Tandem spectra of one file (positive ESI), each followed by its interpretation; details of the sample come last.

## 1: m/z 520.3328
> 50 %: 133.0864 [C6H13O3+ from *CCOCCOCCO] / 89.0597 [C4H9O2+ from *CCOCCO]
20–50 %: 177.1129 [C8H17O4+ from *CCOCCOCCOCCO]
5–20 %: 503.3068 [C22H47O12+ loss of NH3] / 221.1386 [C10H21O5+ from *CCOCCOCCOCCOCCO] / 134.0901 / 87.0438 [C4H7O2+]
≤ 5 %: 504.3102 / 131.0708 [C6H11O3+] / 175.0973 [C8H15O4+] / 178.1165 / 90.0632 / 265.1659 / 459.2795
Call: C22H46O12, seen as [M+NH4]+. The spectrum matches undecaethylene glycol, OCCOCCOCCOCCOCCOCCOCCOCCOCCOCCOCCO (MSI level 2). Regioisomers cannot be ruled out by MS2. Class: Organic oxygen compounds / Organooxygen compounds. Retention time: 193 s.

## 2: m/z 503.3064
> 50 %: 133.0863 [C6H13O3+ from *CCOCCOCCO] / 89.0598 [C4H9O2+ from *CCOCCO]
20–50 %: 177.1132 [C8H17O4+ from *CCOCCOCCOCCO]
5–20 %: 131.0701 [C6H11O3+] / 87.0443 [C4H7O2+] / 134.0899
≤ 5 %: 90.0635 / 325.1630 / 327.1787 / 175.0960 [C8H15O4+] / 221.1380 [C10H21O5+ from *CCOCCOCCOCCOCCO] / 178.1156 / 503.3065 [C22H47O12+ precursor] / 117.0906 [C6H13O2+]
Call: Putatively undecaethylene glycol (C22H46O12, [M+H]+): OCCOCCOCCOCCOCCOCCOCCOCCOCCOCCOCCO No standard was run, so an isomer is possible. Compound class: Organic oxygen compounds > Organooxygen compounds. Possibly an in-source product of scan 1. Retention time: 193 s.

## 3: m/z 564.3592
> 50 %: 133.0862 [C6H13O3+ from *CCOCCOCCO] / 89.0595 [C4H9O2+ from *CCOCCO]
20–50 %: 177.1125 [C8H17O4+ from *CCOCCOCCOCCO]
5–20 %: 547.3316 [C24H51O13+ loss of NH3] / 134.0901 / 221.1400 / 131.0699 [C6H11O3+]
≤ 5 %: 87.0437 [C4H7O2+] / 548.3356 / 90.0634 / 175.0974 [C8H15O4+] / 178.1159 / 564.3575 [C24H54NO13+ precursor] / 309.1927 [C14H29O7+ from *CCOCCOCCOCCOCCOCCOCCO]
Call: Level 2: dodecaethylene glycol | C24H50O13 | [M+NH4]+ | OCCOCCOCCOCCOCCOCCOCCOCCOCCOCCOCCOCCO. Belongs to Organic oxygen compounds > Organooxygen compounds. Retention time: 200 s.

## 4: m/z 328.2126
> 50 %: 167.1069 [C10H15O2+] / 139.1131
20–50 %: 85.0281 [C4H5O2+] / 123.1158 / 328.2124 [C17H30NO5+ precursor]
5–20 %: 151.1113 [C10H15O+] / 184.0426 / 149.0960 [C10H13O+] / 107.0856 [C8H11+] / 165.0197 / 144.1033 / 111.0435 [C6H7O2+] / 133.0999 / 121.1016 [C9H13+]
Call: [M+H]+ of CAR 10:2;O, C17H29NO5 (rule-based lipid annotation). Retention time: 202 s.

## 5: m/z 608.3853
> 50 %: 133.0864 [C6H13O3+] / 89.0596 [C4H9O2+]
20–50 %: 177.1130 [C8H17O4+] / 170.0607 [C11H8NO+]
5–20 %: 591.3585 [C26H55O14+ loss of NH3] / 87.0435 [C4H7O2+] / 134.0898 / 221.1398 [C10H21O5+] / 257.0819 [C15H13O4+] / 131.0709 [C6H11O3+]
≤ 5 %: 592.3624 / 175.0975 [C8H15O4+] / 608.3806 [C26H58NO14+ precursor] / 178.1160
Call: Ion formula C26H58NO14+; adduct and structure open. Likely class: Organooxygen compounds. Retention time: 205 s.

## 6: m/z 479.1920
> 50 %: 107.0493 [C7H7O+] / 267.1385 [C18H19O2+] / 133.0652 [C9H9O+] / 159.0809 [C11H11O+]
20–50 %: 147.0812 [C10H11O+]
5–20 %: 121.0648 [C8H9O+] / 173.0973 [C12H13O+] / 268.1409 / 135.0809 [C9H11O+] / 141.0180 [C6H5O4+] / 108.0527 / 160.0847 / 113.0244 [C5H5O3+] / 161.0956 [C11H13O+]
Call: C24H31O10+; most likely C24H30O10 as [M+H]+. No structure assigned. Likely class: Lignan glycosides. Retention time: 208 s.
Possible structures for C24H30O10 [M+H]+ (probability): 0.11 Enterodiol glucuronide, O=C(O)C1OC(Oc2cccc(CC(CO)C(CO)Cc3cccc(O)c3)c2)C(O)C(O)C1O | 0.89 other

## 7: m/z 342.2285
> 50 %: 85.0278 [C4H5O2+]
20–50 %: 342.2257 [C18H32NO5+ precursor] / 95.0845 / 144.1022 [C7H14NO2+] / 121.1010 [C9H13+] / 139.1122 [C9H15O+] / 145.1020 [C11H13+] / 163.1122 [C11H15O+] / 93.0693 [C7H9+]
5–20 %: 135.1178 [C10H15+] / 123.0817 / 153.1299 / 340.1761 / 119.0860 [C9H11+]
Call: Level 3: CAR 11:2;O | C18H31NO5 | [M+H]+. Retention time: 208 s.

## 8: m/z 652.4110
> 50 %: 133.0862 [C6H13O3+] / 89.0594 [C4H9O2+]
20–50 %: 177.1126 [C8H17O4+]
5–20 %: 635.3845 / 652.4105 [C28H62NO15+ precursor] / 131.0702 [C6H11O3+] / 221.1384 [C10H21O5+] / 636.3887 / 134.0889 / 87.0426
≤ 5 %: 175.0954 / 265.1656 / 309.1910 / 178.1170
Call: C28H58O15, [M+NH4]+: HO-PEG14-OH or an isomer (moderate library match). C(COCCOCCOCCOCCOCCOCCOCCOCCOCCOCCOCCO)OCCOCCO. Retention time: 209 s.

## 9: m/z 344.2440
> 50 %: 85.0275 / 344.2436 [C18H34NO5+ precursor]
20–50 %: 144.1018 [C7H14NO2+] / 123.1170 [C9H15+] / 147.1187
5–20 %: 342.2142 / 135.1172 [C10H15+] / 105.0338 [C7H5O+] / 121.0995 / 81.0698 [C6H9+] / 95.0844 / 91.0550 [C7H7+] / 145.1000 / 163.1103
Call: CAR 11:1;O, C18H33NO5, [M+H]+; acylcarnitine by its class-specific fragments. Retention time: 210 s.

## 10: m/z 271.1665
> 50 %: 130.0503 [C5H8NO3+] / 84.0442 [C4H6NO+]
5–20 %: 147.0773 [C5H11N2O3+] / 125.0962 [C8H13O+] / 129.0661 [C5H9N2O2+] / 97.1015 [C7H13+]
≤ 5 %: 131.0530 / 211.0937 / 85.0278 [C4H5O2+] / 83.0603 [C4H7N2+] / 83.0861 / 142.1241 / 101.0713 / 102.0552
Call: C13H23N2O4+; most likely C13H22N2O4 as [M+H]+. No structure assigned. Likely class: Carboxylic acids and derivatives. Retention time: 213 s.

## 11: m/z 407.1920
> 50 %: 149.1332 [C11H17+]
20–50 %: 141.0187 [C6H5O4+] / 195.1391 [C12H19O2+] / 167.1445 / 135.1161 [C10H15+]
5–20 %: 177.1275 [C12H17O+] / 233.1520 / 93.0705 [C7H9+] / 99.0800 [C6H11O+] / 405.2489 / 107.0859 [C8H11+] / 150.1345 / 111.0455 / 113.0977
Call: C18H31O10+; most likely C18H30O10 as [M+H]+. No structure assigned. Retention time: 218 s.

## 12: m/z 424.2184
> 50 %: 149.1332 [C11H17+] / 233.1549 [C15H21O2+]
20–50 %: 195.1384 [C12H19O2+] / 167.1438 [C11H19O+] / 135.1180 [C10H15+]
5–20 %: 107.0866 [C8H11+] / 141.0188 [C6H5O4+] / 253.1425 / 177.1272 [C12H17O+] / 93.0694 [C7H9+] / 99.0789 / 113.0954 [C7H13O+] / 150.1364 / 215.1452
Call: C18H34NO10+; most likely C18H30O10 as [M+NH4]+. No structure assigned. Retention time: 219 s.

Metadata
Source: Homo sapiens
Mass spectrometer: maXis
Study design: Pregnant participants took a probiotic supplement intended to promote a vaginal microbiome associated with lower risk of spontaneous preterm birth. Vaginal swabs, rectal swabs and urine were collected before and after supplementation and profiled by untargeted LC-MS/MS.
Sample metadata: treatment: before probiotic supplement; method: C18 RP-UHPLC, positive, Bruker maXis Impact; clinical group: pregnant; material: urine
Dataset: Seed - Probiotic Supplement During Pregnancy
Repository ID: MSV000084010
